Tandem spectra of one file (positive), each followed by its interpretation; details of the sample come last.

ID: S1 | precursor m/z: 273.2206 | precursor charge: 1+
107.085(11%) C8H11+
111.079(13%) C7H11O+
119.084(11%) C9H11+
131.082(12%)
133.101(13%) C10H13+
135.079(17%) C9H11O+
145.100(19%) C11H13+
159.117(12%) C12H15+
163.111(18%) C11H15O+
171.114(15%)
188.118(20%)
189.124(17%)
201.163(49%) C15H21+ loss of C4H8O
215.143(22%) C15H19O+ loss of C4H10
243.177(11%) C17H23O+ loss of C2H6
258.196(75%)
259.200(19%)
273.220(100%) precursor
Annotation: Ion formula C19H29O+; adduct and structure open. Retention time: 3.0 min.

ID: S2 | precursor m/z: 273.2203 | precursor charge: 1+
97.066(18%) C6H9O+
109.102(20%) C8H13+
111.082(39%) C7H11O+
123.084(18%)
133.102(31%) C10H13+
135.081(22%) C9H11O+
143.083(18%)
145.101(26%) C11H13+
149.096(38%) C10H13O+
161.095(17%) C11H13O+
163.110(35%) C11H15O+
188.118(32%)
189.129(19%) C13H17O+ loss of C6H12
201.164(38%) C15H21+ loss of C4H8O
255.208(24%) C19H27+ loss of H2O
258.197(49%)
259.199(17%)
273.220(100%) precursor
Annotation: Ion formula C19H29O+; adduct and structure open. Retention time: 7.0 min.

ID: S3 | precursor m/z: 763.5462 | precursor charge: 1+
95.086(7%) C7H11+
111.123(8%)
121.099(6%) C9H13+
155.009(8%) C3H8O5P+
156.189(6%)
177.162(6%) C13H21+
184.070(9%)
211.147(6%)
239.235(6%) C16H31O+
263.833(6%)
327.293(8%) C20H39O3+
338.853(6%)
353.299(8%)
379.329(6%)
577.514(8%)
591.532(100%)
592.539(39%)
593.535(28%)
Annotation: Ion formula probably C41H80O10P+. Retention time: 11.2 min.

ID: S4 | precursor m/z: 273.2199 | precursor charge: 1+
105.069(26%) C8H9+
111.081(17%) C7H11O+
131.084(21%)
133.103(16%)
135.081(28%) C9H11O+
145.100(33%) C11H13+
149.094(23%)
159.114(20%)
161.094(21%)
163.112(18%) C11H15O+
188.117(33%)
189.125(16%)
189.161(18%)
201.163(52%) C15H21+ loss of C4H8O
215.142(41%) C15H19O+ loss of C4H10
258.197(77%)
259.197(18%)
273.220(100%) precursor
Annotation: Ion formula C19H29O+; adduct and structure open. Retention time: 15.0 min.

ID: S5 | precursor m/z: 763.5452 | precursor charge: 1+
111.118(6%) C8H15+
113.136(4%)
153.163(7%) C11H21+
165.164(4%) C12H21+
195.007(4%)
236.277(5%)
239.240(7%) C16H31O+
261.259(4%)
279.273(11%)
313.274(8%) C19H37O3+
314.301(4%)
353.307(4%) C22H41O3+
457.342(5%) C26H50O4P+
591.353(4%)
591.532(100%)
592.537(32%)
593.540(15%)
593.583(7%)
Annotation: Ion C41H80O10P+, likely [M+H]+ of C41H79O10P; structure open. Class: Glycerophospholipids. Retention time: 15.0 min.

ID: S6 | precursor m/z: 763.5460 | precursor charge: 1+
111.111(6%)
190.900(6%)
195.177(6%) C13H23O+
239.232(8%)
253.251(11%) C17H33O+
265.254(6%) C18H33O+
279.271(6%) C19H35O+
284.818(6%)
313.274(13%) C19H37O3+
335.284(8%)
346.803(6%)
353.298(8%)
353.329(6%)
558.411(7%)
590.156(6%)
591.535(100%) C38H71O4+
592.535(38%)
593.352(5%) C29H54O10P+
Annotation: Ion C41H80O10P+, likely [M+H]+ of C41H79O10P; structure open. Retention time: 15.2 min.

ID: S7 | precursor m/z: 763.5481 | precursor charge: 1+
99.079(6%) C6H11O+
151.145(11%)
173.134(7%) C13H17+
184.892(7%)
233.120(6%) C14H17O3+
239.237(12%) C16H31O+
279.265(7%) C19H35O+
284.809(7%)
313.275(9%) C19H37O3+
327.310(6%)
353.299(15%)
526.639(6%)
588.833(7%)
591.534(100%) C38H71O4+
592.538(35%)
592.606(9%)
593.542(9%)
763.542(7%) precursor
Annotation: Ion formula probably C41H80O10P+. Retention time: 15.3 min.

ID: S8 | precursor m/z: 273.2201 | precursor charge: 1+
97.064(19%) C6H9O+
107.084(14%)
109.100(20%) C8H13+
111.080(26%) C7H11O+
123.080(25%) C8H11O+
145.100(36%) C11H13+
147.115(14%) C11H15+
149.094(47%) C10H13O+
157.100(14%) C12H13+
161.097(17%) C11H13O+
163.110(22%) C11H15O+
171.116(20%) C13H15+
173.130(22%)
189.162(25%) C14H21+ loss of C5H8O
201.163(19%) C15H21+ loss of C4H8O
258.195(18%)
271.324(15%)
273.220(100%) precursor
Annotation: Ion formula probably C19H29O+. Retention time: 19.0 min.

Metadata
Acquired on: maXis
Sample metadata: run type: blank
Dataset: Cave Bacteria Metabolic Profiling
Keywords: Cave Bacteria
